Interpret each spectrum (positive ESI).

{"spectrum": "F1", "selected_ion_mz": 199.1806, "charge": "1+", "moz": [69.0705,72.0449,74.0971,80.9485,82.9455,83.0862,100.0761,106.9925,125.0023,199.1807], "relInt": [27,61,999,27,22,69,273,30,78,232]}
Likely formula C11H22N2O ([M+H]+, ion C11H23N2O+). Class: Organic carbonic acids and derivatives. Retention time: 4.0 min.
Structure candidates for C11H22N2O [M+H]+, most likely first: 20% 3-cyclohexyl-1,1-diethylurea, CCN(CC)C(=O)NC1CCCCC1 | 80% none of these
Peak assignments: m/z 199.1807 C11H23N2O+ precursor | m/z 100.0761 C5H10NO+ | m/z 83.0862 C6H11+ | m/z 74.0971 C4H12N+ | m/z 72.0449 C3H6NO+

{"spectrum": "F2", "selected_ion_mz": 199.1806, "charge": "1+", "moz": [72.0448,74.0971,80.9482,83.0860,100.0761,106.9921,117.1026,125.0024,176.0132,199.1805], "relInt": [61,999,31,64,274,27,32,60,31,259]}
Likely formula C11H22N2O ([M+H]+, ion C11H23N2O+). Retention time: 4.1 min.
Structure candidates for C11H22N2O [M+H]+, most likely first: 20% 3-cyclohexyl-1,1-diethylurea, CCN(CC)C(=O)NC1CCCCC1 | 80% none of these
Peak assignments: m/z 199.1805 C11H23N2O+ precursor | m/z 100.0761 C5H10NO+ | m/z 83.0860 C6H11+ | m/z 74.0971 C4H12N+ | m/z 72.0448 C3H6NO+

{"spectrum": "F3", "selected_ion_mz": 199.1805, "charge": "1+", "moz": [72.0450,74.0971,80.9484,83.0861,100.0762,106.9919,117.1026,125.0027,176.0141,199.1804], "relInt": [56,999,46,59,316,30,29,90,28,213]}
Likely formula C11H22N2O ([M+H]+, ion C11H23N2O+). Class: Organic carbonic acids and derivatives. Retention time: 4.2 min.
Structure candidates for C11H22N2O [M+H]+, most likely first: 36% 3-cyclohexyl-1,1-diethylurea, CCN(CC)C(=O)NC1CCCCC1 | 64% none of these
Peak assignments: m/z 199.1804 C11H23N2O+ precursor | m/z 100.0762 C5H10NO+ | m/z 83.0861 C6H11+ | m/z 74.0971 C4H12N+ | m/z 72.0450 C3H6NO+

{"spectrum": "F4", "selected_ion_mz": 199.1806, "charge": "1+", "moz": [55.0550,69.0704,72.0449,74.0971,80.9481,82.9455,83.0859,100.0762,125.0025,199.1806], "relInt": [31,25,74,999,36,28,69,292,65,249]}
Likely formula C11H22N2O ([M+H]+, ion C11H23N2O+). Class: Organic carbonic acids and derivatives. Retention time: 4.2 min.
Structure candidates for C11H22N2O [M+H]+, most likely first: 20% 3-cyclohexyl-1,1-diethylurea, CCN(CC)C(=O)NC1CCCCC1 | 80% none of these
Peak assignments: m/z 199.1806 C11H23N2O+ precursor | m/z 100.0762 C5H10NO+ | m/z 83.0859 C6H11+ | m/z 74.0971 C4H12N+ | m/z 72.0449 C3H6NO+

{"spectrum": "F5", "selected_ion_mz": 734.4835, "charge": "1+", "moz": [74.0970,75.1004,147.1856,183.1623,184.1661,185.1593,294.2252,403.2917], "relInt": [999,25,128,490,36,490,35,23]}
Unassigned. Retention time: 4.3 min.

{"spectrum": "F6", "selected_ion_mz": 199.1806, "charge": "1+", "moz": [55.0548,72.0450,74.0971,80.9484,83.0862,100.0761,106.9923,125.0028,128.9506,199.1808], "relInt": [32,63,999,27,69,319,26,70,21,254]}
Likely formula C11H22N2O ([M+H]+, ion C11H23N2O+). Class: Organic carbonic acids and derivatives. Retention time: 4.3 min.
Structure candidates for C11H22N2O [M+H]+, most likely first: 20% 3-cyclohexyl-1,1-diethylurea, CCN(CC)C(=O)NC1CCCCC1 | 80% none of these
Peak assignments: m/z 199.1808 C11H23N2O+ precursor | m/z 100.0761 C5H10NO+ | m/z 83.0862 C6H11+ | m/z 74.0971 C4H12N+ | m/z 72.0450 C3H6NO+

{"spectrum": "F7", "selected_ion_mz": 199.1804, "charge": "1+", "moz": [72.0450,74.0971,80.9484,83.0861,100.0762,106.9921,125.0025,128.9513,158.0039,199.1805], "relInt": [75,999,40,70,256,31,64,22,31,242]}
Likely formula C11H22N2O ([M+H]+, ion C11H23N2O+). Class: Organic carbonic acids and derivatives. Retention time: 4.4 min.
Structure candidates for C11H22N2O [M+H]+, most likely first: 20% 3-cyclohexyl-1,1-diethylurea, CCN(CC)C(=O)NC1CCCCC1 | 80% none of these
Peak assignments: m/z 199.1805 C11H23N2O+ precursor | m/z 100.0762 C5H10NO+ | m/z 83.0861 C6H11+ | m/z 74.0971 C4H12N+ | m/z 72.0450 C3H6NO+

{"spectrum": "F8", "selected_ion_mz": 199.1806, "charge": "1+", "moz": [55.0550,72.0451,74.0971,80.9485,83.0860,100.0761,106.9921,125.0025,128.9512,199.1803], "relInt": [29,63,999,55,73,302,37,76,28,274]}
Likely formula C11H22N2O ([M+H]+, ion C11H23N2O+). Retention time: 4.5 min.
Structure candidates for C11H22N2O [M+H]+, most likely first: 20% 3-cyclohexyl-1,1-diethylurea, CCN(CC)C(=O)NC1CCCCC1 | 80% none of these
Peak assignments: m/z 199.1803 C11H23N2O+ precursor | m/z 100.0761 C5H10NO+ | m/z 83.0860 C6H11+ | m/z 74.0971 C4H12N+ | m/z 72.0451 C3H6NO+

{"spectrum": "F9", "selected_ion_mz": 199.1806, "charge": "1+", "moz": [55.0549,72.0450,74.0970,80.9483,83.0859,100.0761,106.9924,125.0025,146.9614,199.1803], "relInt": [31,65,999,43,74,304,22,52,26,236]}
Likely formula C11H22N2O ([M+H]+, ion C11H23N2O+). Class: Organic carbonic acids and derivatives. Retention time: 4.6 min.
Structure candidates for C11H22N2O [M+H]+, most likely first: 20% 3-cyclohexyl-1,1-diethylurea, CCN(CC)C(=O)NC1CCCCC1 | 80% none of these
Peak assignments: m/z 199.1803 C11H23N2O+ precursor | m/z 100.0761 C5H10NO+ | m/z 83.0859 C6H11+ | m/z 74.0970 C4H12N+ | m/z 72.0450 C3H6NO+

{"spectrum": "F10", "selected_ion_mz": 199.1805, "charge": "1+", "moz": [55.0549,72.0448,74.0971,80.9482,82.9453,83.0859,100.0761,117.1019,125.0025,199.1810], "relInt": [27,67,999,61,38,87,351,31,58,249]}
Likely formula C11H22N2O ([M+H]+, ion C11H23N2O+). Retention time: 4.7 min.
Structure candidates for C11H22N2O [M+H]+, most likely first: 20% 3-cyclohexyl-1,1-diethylurea, CCN(CC)C(=O)NC1CCCCC1 | 80% none of these
Peak assignments: m/z 199.1810 C11H23N2O+ precursor | m/z 100.0761 C5H10NO+ | m/z 83.0859 C6H11+ | m/z 74.0971 C4H12N+ | m/z 72.0448 C3H6NO+

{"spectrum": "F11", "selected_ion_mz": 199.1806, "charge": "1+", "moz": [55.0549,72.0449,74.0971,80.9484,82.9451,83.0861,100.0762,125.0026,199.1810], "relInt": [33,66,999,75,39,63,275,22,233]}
Likely formula C11H22N2O ([M+H]+, ion C11H23N2O+). Class: Organic carbonic acids and derivatives. Retention time: 4.8 min.
Structure candidates for C11H22N2O [M+H]+, most likely first: 20% 3-cyclohexyl-1,1-diethylurea, CCN(CC)C(=O)NC1CCCCC1 | 80% none of these
Peak assignments: m/z 199.1810 C11H23N2O+ precursor | m/z 100.0762 C5H10NO+ | m/z 83.0861 C6H11+ | m/z 74.0971 C4H12N+ | m/z 72.0449 C3H6NO+

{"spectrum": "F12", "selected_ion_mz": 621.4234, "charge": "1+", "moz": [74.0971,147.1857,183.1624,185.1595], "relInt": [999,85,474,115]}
No confident match or formula. Retention time: 4.8 min.

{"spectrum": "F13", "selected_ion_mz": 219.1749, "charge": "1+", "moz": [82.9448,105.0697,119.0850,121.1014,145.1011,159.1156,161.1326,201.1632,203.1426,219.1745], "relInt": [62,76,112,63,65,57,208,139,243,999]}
Composition C15H23O+; not identified further. Retention time: 4.8 min.
Structure candidates for C15H24O2 [M+H-H2O]+, most likely first: 30% 3,5-Di-tert-butyl-4-hydroxybenzyl alcohol, CC(C)(C)c1cc(CO)cc(C(C)(C)C)c1O | 70% none of these
Peak assignments: m/z 219.1745 C15H23O+ precursor | m/z 203.1426 C14H19O+ | m/z 161.1326 C12H17+ | m/z 145.1011 C11H13+ | m/z 121.1014 C9H13+ | m/z 119.0850 C9H11+ | m/z 105.0697 C8H9+

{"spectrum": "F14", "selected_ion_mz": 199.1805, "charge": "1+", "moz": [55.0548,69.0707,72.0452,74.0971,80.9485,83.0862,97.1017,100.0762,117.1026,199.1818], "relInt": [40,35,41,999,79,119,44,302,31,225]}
Likely formula C11H22N2O ([M+H]+, ion C11H23N2O+). Class: Organic carbonic acids and derivatives. Retention time: 4.9 min.
Structure candidates for C11H22N2O [M+H]+, most likely first: 20% 3-cyclohexyl-1,1-diethylurea, CCN(CC)C(=O)NC1CCCCC1 | 80% none of these
Peak assignments: m/z 199.1818 C11H23N2O+ precursor | m/z 100.0762 C5H10NO+ | m/z 97.1017 C7H13+ | m/z 83.0862 C6H11+ | m/z 74.0971 C4H12N+ | m/z 72.0452 C3H6NO+

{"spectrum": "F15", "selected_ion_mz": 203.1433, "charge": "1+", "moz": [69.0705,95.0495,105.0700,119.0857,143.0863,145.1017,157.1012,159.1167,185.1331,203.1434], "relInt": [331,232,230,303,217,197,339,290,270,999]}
Composition C14H19O+; not identified further. Retention time: 4.9 min.
Peak assignments: m/z 203.1434 C14H19O+ precursor | m/z 185.1331 C14H17+ | m/z 159.1167 C12H15+ | m/z 157.1012 C12H13+ | m/z 145.1017 C11H13+ | m/z 143.0863 C11H11+ | m/z 119.0857 C9H11+ | m/z 105.0700 C8H9+ | m/z 95.0495 C6H7O+ | m/z 69.0705 C5H9+

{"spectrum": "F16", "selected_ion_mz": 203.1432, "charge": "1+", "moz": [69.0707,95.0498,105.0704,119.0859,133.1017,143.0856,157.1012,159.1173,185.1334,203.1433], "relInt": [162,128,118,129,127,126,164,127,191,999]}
Composition C14H19O+; not identified further. Retention time: 5.0 min.
Peak assignments: m/z 203.1433 C14H19O+ precursor | m/z 185.1334 C14H17+ | m/z 159.1173 C12H15+ | m/z 157.1012 C12H13+ | m/z 143.0856 C11H11+ | m/z 133.1017 C10H13+ | m/z 119.0859 C9H11+ | m/z 105.0704 C8H9+ | m/z 95.0498 C6H7O+ | m/z 69.0707 C5H9+

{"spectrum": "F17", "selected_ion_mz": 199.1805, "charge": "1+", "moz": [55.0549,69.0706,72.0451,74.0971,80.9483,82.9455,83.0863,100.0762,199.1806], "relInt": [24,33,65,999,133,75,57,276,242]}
Likely formula C11H22N2O ([M+H]+, ion C11H23N2O+). Class: Organic carbonic acids and derivatives. Retention time: 5.0 min.
Structure candidates for C11H22N2O [M+H]+, most likely first: 20% 3-cyclohexyl-1,1-diethylurea, CCN(CC)C(=O)NC1CCCCC1 | 80% none of these
Peak assignments: m/z 199.1806 C11H23N2O+ precursor | m/z 100.0762 C5H10NO+ | m/z 83.0863 C6H11+ | m/z 74.0971 C4H12N+ | m/z 72.0451 C3H6NO+

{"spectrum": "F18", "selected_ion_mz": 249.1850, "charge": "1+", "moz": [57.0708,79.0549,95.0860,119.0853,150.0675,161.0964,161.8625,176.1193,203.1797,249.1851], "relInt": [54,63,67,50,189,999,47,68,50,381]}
Best ion formula, uncertain: C16H25O2+. Retention time: 5.0 min.
Peak assignments: m/z 249.1851 C16H25O2+ precursor | m/z 203.1797 C15H23+ | m/z 161.0964 C11H13O+ | m/z 150.0675 C9H10O2+• | m/z 119.0853 C9H11+ | m/z 95.0860 C7H11+ | m/z 79.0549 C6H7+ | m/z 57.0708 C4H9+

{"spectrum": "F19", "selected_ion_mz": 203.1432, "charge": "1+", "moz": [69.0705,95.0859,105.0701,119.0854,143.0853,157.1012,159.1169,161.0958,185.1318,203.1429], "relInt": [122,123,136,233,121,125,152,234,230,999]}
Composition C14H19O+; not identified further. Retention time: 5.1 min.
Peak assignments: m/z 203.1429 C14H19O+ precursor | m/z 161.0958 C11H13O+ | m/z 159.1169 C12H15+ | m/z 157.1012 C12H13+ | m/z 143.0853 C11H11+ | m/z 119.0854 C9H11+ | m/z 105.0701 C8H9+ | m/z 95.0859 C7H11+ | m/z 69.0705 C5H9+

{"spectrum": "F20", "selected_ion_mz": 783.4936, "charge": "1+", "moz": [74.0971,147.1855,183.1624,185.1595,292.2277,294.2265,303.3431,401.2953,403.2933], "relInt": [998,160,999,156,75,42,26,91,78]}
No confident match or formula. Retention time: 5.5 min.

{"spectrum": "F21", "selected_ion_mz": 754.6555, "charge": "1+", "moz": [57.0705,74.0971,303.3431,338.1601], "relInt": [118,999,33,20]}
C45H88NO7+ fits the precursor and fragments; [M+H]+ of C45H87NO7. Structure not assigned. Retention time: 6.1 min.
Peak assignments: m/z 74.0971 C4H12N+ | m/z 57.0705 C4H9+

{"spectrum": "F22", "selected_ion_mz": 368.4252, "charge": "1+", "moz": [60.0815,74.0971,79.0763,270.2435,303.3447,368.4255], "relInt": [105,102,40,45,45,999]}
Composition C25H54N+; not identified further. Retention time: 6.2 min.
Structure candidates for C25H54N [M]+, most likely first: 28% docosyl(trimethyl)azanium, CCCCCCCCCCCCCCCCCCCCCC[N+](C)(C)C | 5% docosan-3-yl(trimethyl)azanium, CCCCCCCCCCCCCCCCCCCC(CC)[N+](C)(C)C | 5% docosan-4-yl(trimethyl)azanium, CCCCCCCCCCCCCCCCCCC(CCC)[N+](C)(C)C | 4% docosan-6-yl(trimethyl)azanium, CCCCCCCCCCCCCCCCC(CCCCC)[N+](C)(C)C | 4% docosan-5-yl(trimethyl)azanium, CCCCCCCCCCCCCCCCCC(CCCC)[N+](C)(C)C | 54% none of these
Peak assignments: m/z 368.4255 C25H54N+ precursor | m/z 74.0971 C4H12N+ | m/z 60.0815 C3H10N+

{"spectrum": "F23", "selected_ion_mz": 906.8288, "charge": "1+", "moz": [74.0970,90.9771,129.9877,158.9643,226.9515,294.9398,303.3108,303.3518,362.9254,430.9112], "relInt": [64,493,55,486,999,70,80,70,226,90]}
No annotation. Retention time: 7.1 min.

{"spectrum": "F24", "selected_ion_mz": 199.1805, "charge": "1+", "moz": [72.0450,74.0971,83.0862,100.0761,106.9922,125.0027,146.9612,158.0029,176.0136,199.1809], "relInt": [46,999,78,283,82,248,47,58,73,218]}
Likely formula C11H22N2O ([M+H]+, ion C11H23N2O+). Class: Organic carbonic acids and derivatives. Retention time: 7.7 min.
Structure candidates for C11H22N2O [M+H]+, most likely first: 36% 3-cyclohexyl-1,1-diethylurea, CCN(CC)C(=O)NC1CCCCC1 | 64% none of these
Peak assignments: m/z 199.1809 C11H23N2O+ precursor | m/z 100.0761 C5H10NO+ | m/z 83.0862 C6H11+ | m/z 74.0971 C4H12N+ | m/z 72.0450 C3H6NO+

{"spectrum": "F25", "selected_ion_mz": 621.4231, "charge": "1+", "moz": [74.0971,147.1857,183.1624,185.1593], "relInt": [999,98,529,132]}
No confident match or formula. Retention time: 7.8 min.

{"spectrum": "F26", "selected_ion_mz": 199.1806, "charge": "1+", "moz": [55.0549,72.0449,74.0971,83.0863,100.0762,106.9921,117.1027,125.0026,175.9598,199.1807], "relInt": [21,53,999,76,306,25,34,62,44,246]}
Likely formula C11H22N2O ([M+H]+, ion C11H23N2O+). Class: Organic carbonic acids and derivatives. Retention time: 7.8 min.
Structure candidates for C11H22N2O [M+H]+, most likely first: 20% 3-cyclohexyl-1,1-diethylurea, CCN(CC)C(=O)NC1CCCCC1 | 80% none of these
Peak assignments: m/z 199.1807 C11H23N2O+ precursor | m/z 100.0762 C5H10NO+ | m/z 83.0863 C6H11+ | m/z 74.0971 C4H12N+ | m/z 72.0449 C3H6NO+

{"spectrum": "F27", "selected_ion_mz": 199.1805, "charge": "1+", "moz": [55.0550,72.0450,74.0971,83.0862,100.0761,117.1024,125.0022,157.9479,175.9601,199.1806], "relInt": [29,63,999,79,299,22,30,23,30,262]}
Likely formula C11H22N2O ([M+H]+, ion C11H23N2O+). Class: Organic carbonic acids and derivatives. Retention time: 7.9 min.
Structure candidates for C11H22N2O [M+H]+, most likely first: 20% 3-cyclohexyl-1,1-diethylurea, CCN(CC)C(=O)NC1CCCCC1 | 80% none of these
Peak assignments: m/z 199.1806 C11H23N2O+ precursor | m/z 100.0761 C5H10NO+ | m/z 83.0862 C6H11+ | m/z 74.0971 C4H12N+ | m/z 72.0450 C3H6NO+

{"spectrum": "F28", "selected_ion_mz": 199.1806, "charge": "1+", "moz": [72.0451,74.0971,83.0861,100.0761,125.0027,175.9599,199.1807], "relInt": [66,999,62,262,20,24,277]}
Likely formula C11H22N2O ([M+H]+, ion C11H23N2O+). Retention time: 8.0 min.
Structure candidates for C11H22N2O [M+H]+, most likely first: 20% 3-cyclohexyl-1,1-diethylurea, CCN(CC)C(=O)NC1CCCCC1 | 80% none of these
Peak assignments: m/z 199.1807 C11H23N2O+ precursor | m/z 100.0761 C5H10NO+ | m/z 83.0861 C6H11+ | m/z 74.0971 C4H12N+ | m/z 72.0451 C3H6NO+

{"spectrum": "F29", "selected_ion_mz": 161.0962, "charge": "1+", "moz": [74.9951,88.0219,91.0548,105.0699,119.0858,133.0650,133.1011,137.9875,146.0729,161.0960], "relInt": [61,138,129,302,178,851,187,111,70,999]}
Composition C11H13O+; not identified further. Retention time: 8.0 min.
Peak assignments: m/z 161.0960 C11H13O+ precursor | m/z 133.1011 C10H13+ | m/z 133.0650 C9H9O+ | m/z 119.0858 C9H11+ | m/z 105.0699 C8H9+ | m/z 91.0548 C7H7+

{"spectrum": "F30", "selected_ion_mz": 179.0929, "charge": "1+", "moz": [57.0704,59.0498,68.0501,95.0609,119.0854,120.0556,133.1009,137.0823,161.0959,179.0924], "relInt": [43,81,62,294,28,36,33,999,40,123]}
Composition C8H11N4O+; not identified further. Retention time: 8.0 min.
Peak assignments: m/z 179.0924 C8H11N4O+ precursor | m/z 137.0823 C6H9N4+ | m/z 95.0609 C5H7N2+ | m/z 68.0501 C4H6N+ | m/z 59.0498 C3H7O+ | m/z 57.0704 C4H9+

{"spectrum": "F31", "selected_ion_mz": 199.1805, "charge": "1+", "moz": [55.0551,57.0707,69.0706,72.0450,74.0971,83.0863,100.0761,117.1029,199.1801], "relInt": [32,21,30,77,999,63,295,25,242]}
Likely formula C11H22N2O ([M+H]+, ion C11H23N2O+). Class: Organic carbonic acids and derivatives. Retention time: 8.1 min.
Structure candidates for C11H22N2O [M+H]+, most likely first: 20% 3-cyclohexyl-1,1-diethylurea, CCN(CC)C(=O)NC1CCCCC1 | 80% none of these
Peak assignments: m/z 199.1801 C11H23N2O+ precursor | m/z 100.0761 C5H10NO+ | m/z 83.0863 C6H11+ | m/z 74.0971 C4H12N+ | m/z 72.0450 C3H6NO+

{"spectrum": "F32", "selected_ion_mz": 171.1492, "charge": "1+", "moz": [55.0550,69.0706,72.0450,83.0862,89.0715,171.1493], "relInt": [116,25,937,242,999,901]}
Likely formula C9H18N2O ([M+H]+, ion C9H19N2O+). Retention time: 8.1 min.
Structure candidates for C9H18N2O [M+H]+, most likely first: 14% 3-Cyclohexyl-1,1-dimethylurea, CN(C)C(=O)NC1CCCCC1 | 86% none of these
Peak assignments: m/z 171.1493 C9H19N2O+ precursor | m/z 89.0715 C3H9N2O+ | m/z 83.0862 C6H11+ | m/z 72.0450 C3H6NO+ | m/z 55.0550 C4H7+

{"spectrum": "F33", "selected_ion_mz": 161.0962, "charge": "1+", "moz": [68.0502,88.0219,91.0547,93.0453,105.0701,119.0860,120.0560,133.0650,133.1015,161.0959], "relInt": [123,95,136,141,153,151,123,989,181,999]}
Composition C11H13O+; not identified further. Retention time: 8.1 min.
Peak assignments: m/z 161.0959 C11H13O+ precursor | m/z 133.1015 C10H13+ | m/z 133.0650 C9H9O+ | m/z 119.0860 C9H11+ | m/z 105.0701 C8H9+ | m/z 91.0547 C7H7+

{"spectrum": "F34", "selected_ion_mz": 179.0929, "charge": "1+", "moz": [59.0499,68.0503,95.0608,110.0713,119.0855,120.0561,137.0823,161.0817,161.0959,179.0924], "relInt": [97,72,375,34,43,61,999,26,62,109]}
Composition C8H11N4O+; not identified further. Retention time: 8.1 min.
Peak assignments: m/z 179.0924 C8H11N4O+ precursor | m/z 137.0823 C6H9N4+ | m/z 120.0561 C6H6N3+ | m/z 95.0608 C5H7N2+ | m/z 68.0503 C4H6N+ | m/z 59.0499 C3H7O+

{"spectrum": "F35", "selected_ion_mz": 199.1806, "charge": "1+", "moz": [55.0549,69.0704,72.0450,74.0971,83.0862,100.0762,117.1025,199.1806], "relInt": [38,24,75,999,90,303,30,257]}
Likely formula C11H22N2O ([M+H]+, ion C11H23N2O+). Class: Organic carbonic acids and derivatives. Retention time: 8.2 min.
Structure candidates for C11H22N2O [M+H]+, most likely first: 20% 3-cyclohexyl-1,1-diethylurea, CCN(CC)C(=O)NC1CCCCC1 | 80% none of these
Peak assignments: m/z 199.1806 C11H23N2O+ precursor | m/z 100.0762 C5H10NO+ | m/z 83.0862 C6H11+ | m/z 74.0971 C4H12N+ | m/z 72.0450 C3H6NO+

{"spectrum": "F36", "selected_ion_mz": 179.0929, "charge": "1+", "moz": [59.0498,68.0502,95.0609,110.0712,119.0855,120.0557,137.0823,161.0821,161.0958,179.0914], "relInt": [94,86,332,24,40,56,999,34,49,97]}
Composition C8H11N4O+; not identified further. Retention time: 8.2 min.
Peak assignments: m/z 179.0914 C8H11N4O+ precursor | m/z 137.0823 C6H9N4+ | m/z 120.0557 C6H6N3+ | m/z 95.0609 C5H7N2+ | m/z 68.0502 C4H6N+ | m/z 59.0498 C3H7O+

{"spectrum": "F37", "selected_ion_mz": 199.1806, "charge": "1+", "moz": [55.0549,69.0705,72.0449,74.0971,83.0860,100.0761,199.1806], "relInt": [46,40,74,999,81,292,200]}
Likely formula C11H22N2O ([M+H]+, ion C11H23N2O+). Retention time: 8.2 min.
Structure candidates for C11H22N2O [M+H]+, most likely first: 20% 3-cyclohexyl-1,1-diethylurea, CCN(CC)C(=O)NC1CCCCC1 | 80% none of these
Peak assignments: m/z 199.1806 C11H23N2O+ precursor | m/z 100.0761 C5H10NO+ | m/z 83.0860 C6H11+ | m/z 74.0971 C4H12N+ | m/z 72.0449 C3H6NO+ | m/z 69.0705 C5H9+ | m/z 55.0549 C4H7+

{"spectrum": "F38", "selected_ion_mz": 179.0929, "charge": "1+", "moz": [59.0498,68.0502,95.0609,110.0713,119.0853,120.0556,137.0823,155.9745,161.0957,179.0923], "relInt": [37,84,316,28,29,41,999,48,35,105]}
Composition C8H11N4O+; not identified further. Retention time: 8.3 min.
Peak assignments: m/z 179.0923 C8H11N4O+ precursor | m/z 137.0823 C6H9N4+ | m/z 120.0556 C6H6N3+ | m/z 95.0609 C5H7N2+ | m/z 68.0502 C4H6N+

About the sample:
Sample: run type: blank
Project: ChemProp2-Xenobiotic Metabolism
Tags: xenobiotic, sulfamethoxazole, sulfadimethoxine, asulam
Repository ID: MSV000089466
